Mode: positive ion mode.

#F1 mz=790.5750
  184.0728|100 = C5H15NO4P+
  502.3719|5
  550.3831|13
  649.6360|30
  662.7253|7
Interpretation: [M+H]+ of PC O-38:7, C46H80NO7P (rule-based lipid annotation). tR 19.3 min.

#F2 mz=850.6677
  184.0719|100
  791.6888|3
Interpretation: Level 3: PC O-42:5 | C50H92NO7P | [M+H]+. tR 22.9 min.

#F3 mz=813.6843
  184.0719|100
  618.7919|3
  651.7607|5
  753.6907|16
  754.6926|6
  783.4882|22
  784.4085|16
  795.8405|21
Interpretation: Lipid: SM 42:2;O2 (C47H93N2O6P, [M+H]+). tR 23.8 min.

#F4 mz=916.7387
  95.0854|48 = C7H11+
  121.1013|50 = C9H13+
  131.0857|45 = C10H11+
  133.1014|43 = C10H13+
  311.2587|95 = C19H35O3+
  571.4728|100 = C37H63O4+
  595.4727|80 = C39H63O4+
  597.4879|89 = C39H65O4+
  617.5157|48 = C39H69O5+
  621.4876|51 = C41H65O4+
Interpretation: triacylglycerol; TG 56:10; C59H94O6; [M+NH4]+. tR 26.1 min.

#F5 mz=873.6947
  569.4550|5
  571.4729|5 = C37H63O4+
  573.4882|6 = C37H65O4+
  575.5037|6 = C37H67O4+
  593.4552|10
  595.4717|12
  597.4866|8
  617.4547|9 = C39H62NaO4+
  619.4708|6
  873.6943|100 = C55H94NaO6+ (precursor)
Interpretation: Ion C55H94NaO6+, likely [M+Na]+ of C55H94O6; structure open. tR 26.6 min.

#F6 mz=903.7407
  599.5043|10 = C39H67O4+
  600.5069|2
  601.5197|16 = C39H69O4+
  602.5225|4
  603.5355|2 = C39H71O4+
  621.4863|15
  622.4900|4
  623.5020|20
  624.5048|5
  903.7425|100 = C57H100NaO6+ (precursor)
Interpretation: Ion C57H100NaO6+, likely [M+Na]+ of C57H100O6; structure open. Class: Glycerolipids. tR 27.4 min.

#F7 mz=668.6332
  283.3379|20
  369.3502|100 = C27H45+
  436.2359|4
  650.7109|11
  651.5765|7
Interpretation: CE 18:1, C45H78O2, [M+NH4]+; cholesteryl ester by its class-specific fragments. tR 29.2 min.

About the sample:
Mass spectrometer: LTQ Velos ETD
Run type: pooled QC
Method: LC-MS/MS lipidomics positive mode
Study: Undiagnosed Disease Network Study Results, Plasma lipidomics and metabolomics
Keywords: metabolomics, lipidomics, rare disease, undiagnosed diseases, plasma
